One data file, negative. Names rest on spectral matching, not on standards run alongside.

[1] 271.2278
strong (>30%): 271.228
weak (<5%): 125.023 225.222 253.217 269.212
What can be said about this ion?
Composition C16H31O3-; not identified further. Energy setting: 27.5.
Assigned peaks: 225.222: C15H29O- (loss of CH2O2) | 253.217: C16H29O2- (loss of H2O) | 271.228: C16H31O3- precursor

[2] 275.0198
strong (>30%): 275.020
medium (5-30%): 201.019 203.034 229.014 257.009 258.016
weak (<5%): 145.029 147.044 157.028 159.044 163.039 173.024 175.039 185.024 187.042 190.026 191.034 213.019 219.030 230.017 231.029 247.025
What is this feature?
Composition C13H7O7-; not identified further. Energy setting: 27.5.
Assigned peaks: 191.034: C10H7O4- (loss of C3O3) | 219.030: C11H7O5- (loss of C2O2) | 231.029: C12H7O5- (loss of CO2) | 247.025: C12H7O6- (loss of CO) | 275.020: C13H7O7- precursor

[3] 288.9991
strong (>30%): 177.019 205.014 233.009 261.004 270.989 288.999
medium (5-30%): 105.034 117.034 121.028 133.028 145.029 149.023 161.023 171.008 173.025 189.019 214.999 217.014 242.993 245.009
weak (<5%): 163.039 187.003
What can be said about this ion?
Composition C13H5O8-; not identified further. Energy setting: 27.5.

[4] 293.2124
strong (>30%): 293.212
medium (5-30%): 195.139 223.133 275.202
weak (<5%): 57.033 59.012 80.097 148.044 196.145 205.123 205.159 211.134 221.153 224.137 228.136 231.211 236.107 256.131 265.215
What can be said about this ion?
Composition C18H29O3-; not identified further. Energy setting: 27.5.
Assigned peaks: 195.139: C12H19O2- (loss of C6H10O) | 205.123: C13H17O2- (loss of C5H12O) | 205.159: C14H21O- (loss of C4H8O2) | 211.134: C12H19O3- (loss of C6H10) | 223.133: C13H19O3- (loss of C5H10) | 231.211: C17H27- (loss of CH2O3) | 275.202: C18H27O2- (loss of H2O) | 293.212: C18H29O3- precursor

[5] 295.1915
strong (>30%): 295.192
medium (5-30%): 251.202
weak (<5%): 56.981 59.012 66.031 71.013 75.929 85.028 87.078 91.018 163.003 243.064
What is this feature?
Likely formula C17H28O4 ([M-H]-, ion C17H27O4-). Energy setting: 27.5.
Assigned peaks: 251.202: C16H27O2- (loss of CO2) | 295.192: C17H27O4- precursor
Candidates for C17H28O4 [M-H]-, with the chance of each: Acarenoic acid, C=C1C(=O)OC(CCCCCCCCCC)CC1C(=O)O: 0.14 | 4-methylidene-5-oxo-2-undecyloxolane-3-carboxylic acid, C=C1C(=O)OC(CCCCCCCCCCC)C1C(=O)O: 0.09 | 3-(1-hydroxypropylidene)-6-nonyloxane-2,4-dione, CCCCCCCCCC1CC(=O)C(=C(O)CC)C(=O)O1: 0.05 | none of these: 0.72

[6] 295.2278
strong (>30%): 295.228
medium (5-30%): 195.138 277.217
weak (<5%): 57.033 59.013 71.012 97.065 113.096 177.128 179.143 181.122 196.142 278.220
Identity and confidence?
FA 18:2;O, C18H32O3, [M-H]- (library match). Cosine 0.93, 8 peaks. Energy setting: 27.5.
Assigned peaks: 177.128: C12H17O- | 195.138: C12H19O2- | 277.217: C18H29O2- (loss of H2O) | 295.228: C18H31O3- precursor

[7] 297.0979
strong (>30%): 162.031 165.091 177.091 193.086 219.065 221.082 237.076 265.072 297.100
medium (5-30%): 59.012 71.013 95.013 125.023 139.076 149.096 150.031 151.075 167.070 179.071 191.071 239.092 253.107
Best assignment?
Composition C14H17O7-; not identified further. Energy setting: 27.5.
Assigned peaks: 139.076: C8H11O2- | 162.031: C9H6O3-• | 165.091: C10H13O2- | 179.071: C10H11O3- | 191.071: C11H11O3- | 193.086: C11H13O3- | 221.082: C12H13O4- (loss of C2H4O3) | 237.076: C12H13O5- (loss of C2H4O2) | 265.072: C13H13O6- (loss of CH4O) | 297.100: C14H17O7- precursor

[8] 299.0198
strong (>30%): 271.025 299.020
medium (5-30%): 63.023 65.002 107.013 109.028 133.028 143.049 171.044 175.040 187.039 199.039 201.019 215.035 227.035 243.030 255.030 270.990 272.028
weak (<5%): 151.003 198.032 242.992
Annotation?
Likely formula C15H8O7 ([M-H]-, ion C15H7O7-). Energy setting: 27.5.
Assigned peaks: 199.039: C12H7O3- (loss of C3O4) | 215.035: C12H7O4- (loss of C3O3) | 227.035: C13H7O4- (loss of C2O3) | 243.030: C13H7O5- (loss of C2O2) | 299.020: C15H7O7- precursor
Candidates for C15H8O7 [M-H]-, with the chance of each: O=c1c2c(O)cc(O)cc2oc2oc3cc(O)c(O)cc3c12 (in silico): 0.12 | Demethylwedelolactone, O=c1oc2cc(O)cc(O)c2c2oc3cc(O)c(O)cc3c12: 0.05 | Isodemethylwedelolactone, O=c1oc2c(O)cc(O)cc2c2oc3cc(O)c(O)cc3c12: 0.04 | none of these: 0.79

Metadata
Species named by the depositors: Triadica sebifera
Instrument: Q Exactive
Study: Reference metabolome of Triadica sebifera, several tissues, redundant spectra removed
